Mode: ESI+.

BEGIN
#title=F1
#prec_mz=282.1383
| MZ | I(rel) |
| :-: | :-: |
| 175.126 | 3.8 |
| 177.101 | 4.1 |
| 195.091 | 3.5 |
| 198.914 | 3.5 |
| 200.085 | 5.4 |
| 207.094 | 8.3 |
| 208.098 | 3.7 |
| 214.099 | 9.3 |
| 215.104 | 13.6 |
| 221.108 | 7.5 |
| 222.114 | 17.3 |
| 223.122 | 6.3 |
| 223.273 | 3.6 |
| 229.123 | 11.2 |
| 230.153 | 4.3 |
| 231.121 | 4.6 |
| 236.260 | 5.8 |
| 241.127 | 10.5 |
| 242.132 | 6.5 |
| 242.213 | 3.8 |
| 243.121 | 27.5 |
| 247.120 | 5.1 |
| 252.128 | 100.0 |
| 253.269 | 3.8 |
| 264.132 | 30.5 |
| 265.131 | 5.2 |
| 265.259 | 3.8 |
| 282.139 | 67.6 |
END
Not annotated. Eluted at 9.3 min.

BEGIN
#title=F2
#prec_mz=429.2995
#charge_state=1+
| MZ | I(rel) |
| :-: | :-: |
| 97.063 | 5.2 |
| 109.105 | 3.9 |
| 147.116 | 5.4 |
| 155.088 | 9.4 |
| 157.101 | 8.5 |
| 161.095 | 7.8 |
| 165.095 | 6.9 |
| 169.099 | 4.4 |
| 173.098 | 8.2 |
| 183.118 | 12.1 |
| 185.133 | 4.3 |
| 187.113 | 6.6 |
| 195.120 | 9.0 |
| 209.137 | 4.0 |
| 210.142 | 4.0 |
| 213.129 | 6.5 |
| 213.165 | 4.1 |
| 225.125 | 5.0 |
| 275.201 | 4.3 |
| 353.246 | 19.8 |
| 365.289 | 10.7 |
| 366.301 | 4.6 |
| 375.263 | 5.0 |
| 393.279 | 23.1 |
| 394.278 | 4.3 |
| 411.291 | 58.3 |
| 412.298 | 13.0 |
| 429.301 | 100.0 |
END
The ion is C27H41O4+. Estimated probability 0.98. Eluted at 7.2 min.
Assigned peaks: 429.301: C27H41O4+ precursor; 411.291: C27H39O3+; 393.279: C27H37O2+; 353.246: C24H33O2+; 275.201: C18H27O2+; 225.125: C16H17O+; 213.165: C16H21+; 213.129: C15H17O+; 187.113: C13H15O+; 185.133: C14H17+; 183.118: C14H15+; 173.098: C12H13O+; 161.095: C11H13O+; 157.101: C12H13+; 147.116: C11H15+

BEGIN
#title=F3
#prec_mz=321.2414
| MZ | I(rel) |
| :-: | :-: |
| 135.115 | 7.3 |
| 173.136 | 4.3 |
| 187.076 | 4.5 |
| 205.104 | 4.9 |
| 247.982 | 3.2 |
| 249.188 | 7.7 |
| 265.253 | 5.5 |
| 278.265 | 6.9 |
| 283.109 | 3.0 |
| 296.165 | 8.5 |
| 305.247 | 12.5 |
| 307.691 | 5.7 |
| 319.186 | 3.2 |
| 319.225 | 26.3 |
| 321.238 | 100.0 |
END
Unknown. Eluted at 8.7 min.

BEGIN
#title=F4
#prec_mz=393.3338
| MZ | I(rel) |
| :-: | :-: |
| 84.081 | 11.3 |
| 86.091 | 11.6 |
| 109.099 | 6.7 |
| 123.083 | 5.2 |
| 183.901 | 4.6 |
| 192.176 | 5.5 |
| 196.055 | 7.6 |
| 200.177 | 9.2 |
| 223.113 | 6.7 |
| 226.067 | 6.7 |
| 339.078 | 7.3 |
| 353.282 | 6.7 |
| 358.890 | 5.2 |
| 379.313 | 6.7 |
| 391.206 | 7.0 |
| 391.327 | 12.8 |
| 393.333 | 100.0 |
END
Unknown. Eluted at 11.2 min.

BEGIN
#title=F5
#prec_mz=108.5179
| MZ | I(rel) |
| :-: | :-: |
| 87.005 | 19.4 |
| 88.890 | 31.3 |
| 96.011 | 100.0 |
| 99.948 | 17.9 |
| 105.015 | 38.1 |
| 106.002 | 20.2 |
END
Not annotated. Eluted at 7.6 min.

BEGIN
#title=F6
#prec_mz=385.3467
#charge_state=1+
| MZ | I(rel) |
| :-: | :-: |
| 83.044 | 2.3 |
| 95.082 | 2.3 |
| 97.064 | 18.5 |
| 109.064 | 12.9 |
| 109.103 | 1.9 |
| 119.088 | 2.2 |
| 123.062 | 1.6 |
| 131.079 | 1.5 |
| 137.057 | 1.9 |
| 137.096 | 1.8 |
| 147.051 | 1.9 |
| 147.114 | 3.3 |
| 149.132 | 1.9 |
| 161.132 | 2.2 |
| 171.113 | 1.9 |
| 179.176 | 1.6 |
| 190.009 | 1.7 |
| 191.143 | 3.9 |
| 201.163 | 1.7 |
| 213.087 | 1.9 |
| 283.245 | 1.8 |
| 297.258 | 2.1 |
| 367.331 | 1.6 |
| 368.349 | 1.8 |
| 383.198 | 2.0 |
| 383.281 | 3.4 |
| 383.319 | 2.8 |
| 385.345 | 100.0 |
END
The ion is C27H45O+. Estimated probability 0.99. Eluted at 12.9 min.
Assigned peaks: 385.345: C27H45O+ precursor; 297.258: C22H33+; 283.245: C21H31+; 201.163: C15H21+; 191.143: C13H19O+; 161.132: C12H17+; 149.132: C11H17+; 137.096: C9H13O+; 109.103: C8H13+; 109.064: C7H9O+; 97.064: C6H9O+
Ranked candidates for C27H44O [M+H]+: 0.05 CCCCCCCCC1CCC2C3CCC4=CC(=O)CCC4(C)C3CCC12C; 0.05 CCC1C2CCC3=CC(=O)CCC3(C)C2CCC1(C)C(C)CCCC=C(C)C; 0.05 CCCCC(C)C1CCC2C3C(CC)CC4=CC(=O)CCC4(C)C3CCC12C; 0.85 not listed

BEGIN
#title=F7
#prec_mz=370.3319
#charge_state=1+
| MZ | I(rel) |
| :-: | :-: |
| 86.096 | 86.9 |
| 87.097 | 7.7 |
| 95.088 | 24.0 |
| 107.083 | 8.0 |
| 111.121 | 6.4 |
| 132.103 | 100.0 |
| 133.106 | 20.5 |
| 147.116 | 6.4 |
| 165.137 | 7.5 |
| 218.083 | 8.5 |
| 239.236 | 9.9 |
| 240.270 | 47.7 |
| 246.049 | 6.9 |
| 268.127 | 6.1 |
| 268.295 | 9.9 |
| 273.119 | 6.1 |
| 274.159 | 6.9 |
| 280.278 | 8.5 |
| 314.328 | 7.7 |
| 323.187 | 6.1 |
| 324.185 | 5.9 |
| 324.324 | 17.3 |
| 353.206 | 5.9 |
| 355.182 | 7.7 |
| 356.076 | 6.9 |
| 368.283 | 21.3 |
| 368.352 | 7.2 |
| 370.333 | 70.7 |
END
The ion is C22H44NO3+. Estimated probability 0.99. Eluted at 10.2 min.
Assigned peaks: 370.333: C22H44NO3+ precursor; 324.324: C21H42NO+; 240.270: C16H34N+; 239.236: C16H31O+; 147.116: C11H15+; 132.103: C6H14NO2+; 86.096: C5H12N+

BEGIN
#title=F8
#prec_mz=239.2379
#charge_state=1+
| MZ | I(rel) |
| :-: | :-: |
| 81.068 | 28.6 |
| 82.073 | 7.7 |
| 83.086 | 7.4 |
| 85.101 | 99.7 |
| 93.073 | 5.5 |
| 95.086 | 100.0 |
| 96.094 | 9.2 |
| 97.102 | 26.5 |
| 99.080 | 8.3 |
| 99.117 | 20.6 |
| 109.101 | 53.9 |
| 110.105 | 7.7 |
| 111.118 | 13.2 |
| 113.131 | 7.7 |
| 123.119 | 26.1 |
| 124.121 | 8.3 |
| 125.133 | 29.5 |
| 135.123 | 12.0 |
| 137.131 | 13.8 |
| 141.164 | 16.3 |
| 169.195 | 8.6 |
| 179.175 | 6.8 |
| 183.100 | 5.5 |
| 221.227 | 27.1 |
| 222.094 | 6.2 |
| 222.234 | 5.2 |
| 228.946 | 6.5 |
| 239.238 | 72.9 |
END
The ion is C16H31O+. Estimated probability 1.00. Eluted at 10.2 min.
Assigned peaks: 239.238: C16H31O+ precursor; 221.227: C16H29+; 169.195: C12H25+; 141.164: C10H21+; 125.133: C9H17+; 111.118: C8H15+; 109.101: C8H13+; 99.117: C7H15+; 99.080: C6H11O+; 97.102: C7H13+; 95.086: C7H11+; 85.101: C6H13+; 83.086: C6H11+

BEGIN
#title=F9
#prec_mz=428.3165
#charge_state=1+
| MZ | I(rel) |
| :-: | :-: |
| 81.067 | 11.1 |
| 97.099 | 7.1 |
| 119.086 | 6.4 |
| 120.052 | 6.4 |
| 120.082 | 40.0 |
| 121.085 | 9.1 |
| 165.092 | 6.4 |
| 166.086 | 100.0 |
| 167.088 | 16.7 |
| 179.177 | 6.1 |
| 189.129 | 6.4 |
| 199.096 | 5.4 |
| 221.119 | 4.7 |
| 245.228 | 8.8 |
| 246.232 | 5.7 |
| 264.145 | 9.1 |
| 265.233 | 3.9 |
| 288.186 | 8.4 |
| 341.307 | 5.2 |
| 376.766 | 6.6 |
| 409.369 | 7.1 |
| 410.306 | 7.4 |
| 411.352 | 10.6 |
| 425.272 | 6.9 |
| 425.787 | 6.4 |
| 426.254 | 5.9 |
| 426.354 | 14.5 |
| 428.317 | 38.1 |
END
C27H42NO3+; most likely C27H41NO3 as [M+H]+. No structure assigned. Likely class: Carboxylic acids and derivatives. Estimated probability 0.94. Eluted at 9.7 min.
Assigned peaks: 428.317: C27H42NO3+ precursor; 410.306: C27H40NO2+; 245.228: C18H29+; 221.119: C13H17O3+; 189.129: C13H17O+; 166.086: C9H12NO2+; 165.092: C10H13O2+; 120.082: C8H10N+; 119.086: C9H11+

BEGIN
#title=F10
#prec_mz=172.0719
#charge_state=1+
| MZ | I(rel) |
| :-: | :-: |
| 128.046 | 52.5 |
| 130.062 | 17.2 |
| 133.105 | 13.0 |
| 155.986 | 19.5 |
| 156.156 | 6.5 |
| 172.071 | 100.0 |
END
C6H9N3O3, seen as [M+H]+; assigned to Metronidazole, Cc1ncc([N+](=O)[O-])n1CCO. Estimated probability 0.96. Eluted at 11.0 min.
Assigned peaks: 172.071: C6H10N3O3+ precursor; 130.062: C4H8N3O2+; 128.046: C4H6N3O2+
Ranked candidates for C6H9N3O3 [M+H]+: 0.96 Metronidazole, Cc1ncc([N+](=O)[O-])n1CCO; 0.04 not listed

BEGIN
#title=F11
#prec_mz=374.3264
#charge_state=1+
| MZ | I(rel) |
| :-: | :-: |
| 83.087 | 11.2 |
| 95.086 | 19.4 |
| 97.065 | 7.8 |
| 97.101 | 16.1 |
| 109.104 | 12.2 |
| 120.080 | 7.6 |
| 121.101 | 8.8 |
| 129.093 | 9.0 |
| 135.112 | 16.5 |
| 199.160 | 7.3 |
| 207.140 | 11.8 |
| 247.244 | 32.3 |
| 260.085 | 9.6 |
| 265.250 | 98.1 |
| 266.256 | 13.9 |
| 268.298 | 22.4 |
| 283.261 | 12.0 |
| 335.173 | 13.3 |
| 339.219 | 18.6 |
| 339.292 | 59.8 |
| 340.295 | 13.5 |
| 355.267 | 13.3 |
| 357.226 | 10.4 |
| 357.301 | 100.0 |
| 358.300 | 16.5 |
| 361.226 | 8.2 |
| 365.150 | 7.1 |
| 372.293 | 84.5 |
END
The ion is C21H44NO4+. Estimated probability 1.00. Eluted at 9.7 min.
Assigned peaks: 357.301: C21H41O4+; 339.292: C21H39O3+; 283.261: C18H35O2+; 268.298: C18H38N+; 265.250: C18H33O+; 247.244: C18H31+; 129.093: C7H13O2+; 121.101: C9H13+; 97.101: C7H13+; 97.065: C6H9O+; 95.086: C7H11+; 83.087: C6H11+

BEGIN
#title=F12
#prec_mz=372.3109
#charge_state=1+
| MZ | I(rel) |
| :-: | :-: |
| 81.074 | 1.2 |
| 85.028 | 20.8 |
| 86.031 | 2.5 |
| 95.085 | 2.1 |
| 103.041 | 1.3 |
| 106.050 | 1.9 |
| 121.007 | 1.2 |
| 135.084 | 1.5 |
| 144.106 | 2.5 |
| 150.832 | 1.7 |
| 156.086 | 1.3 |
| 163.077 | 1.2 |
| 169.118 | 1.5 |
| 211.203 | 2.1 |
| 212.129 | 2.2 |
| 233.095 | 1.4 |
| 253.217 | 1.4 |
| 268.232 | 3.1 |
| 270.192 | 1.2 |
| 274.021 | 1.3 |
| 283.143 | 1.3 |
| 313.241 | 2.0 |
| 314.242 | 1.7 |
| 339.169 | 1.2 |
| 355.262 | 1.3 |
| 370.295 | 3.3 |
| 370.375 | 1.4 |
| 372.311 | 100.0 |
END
The ion is C21H42NO4+. Estimated probability 0.97. Eluted at 6.9 min.
Assigned peaks: 372.311: C21H42NO4+ precursor; 313.241: C18H33O4+; 253.217: C16H29O2+; 163.077: C10H11O2+; 106.050: C3H8NO3+; 95.085: C7H11+; 85.028: C4H5O2+

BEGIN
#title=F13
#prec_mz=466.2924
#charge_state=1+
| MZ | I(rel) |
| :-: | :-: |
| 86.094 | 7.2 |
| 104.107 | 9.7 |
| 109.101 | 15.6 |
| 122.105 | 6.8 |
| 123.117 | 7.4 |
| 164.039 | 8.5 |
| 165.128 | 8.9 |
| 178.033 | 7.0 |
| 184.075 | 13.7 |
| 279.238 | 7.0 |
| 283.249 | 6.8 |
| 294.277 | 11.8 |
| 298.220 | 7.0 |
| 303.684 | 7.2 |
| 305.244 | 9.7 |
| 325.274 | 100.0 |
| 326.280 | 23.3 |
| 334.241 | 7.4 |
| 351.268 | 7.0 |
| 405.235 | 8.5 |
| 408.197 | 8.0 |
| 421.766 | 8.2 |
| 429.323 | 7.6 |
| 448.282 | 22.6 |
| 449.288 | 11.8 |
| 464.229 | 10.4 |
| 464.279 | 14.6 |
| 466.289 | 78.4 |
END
The ion is C22H45NO7P+. Estimated probability 0.96. Eluted at 7.2 min.
Assigned peaks: 466.289: C22H45NO7P+ precursor; 448.282: C22H43NO6P+; 351.268: C18H40O4P+; 325.274: C20H37O3+; 298.220: C20H28NO+; 294.277: C19H36NO+; 165.128: C11H17O+; 123.117: C9H15+; 109.101: C8H13+; 104.107: C5H14NO+

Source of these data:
Sample origin: Mus musculus
Mass spectrometer: maXis
Preparation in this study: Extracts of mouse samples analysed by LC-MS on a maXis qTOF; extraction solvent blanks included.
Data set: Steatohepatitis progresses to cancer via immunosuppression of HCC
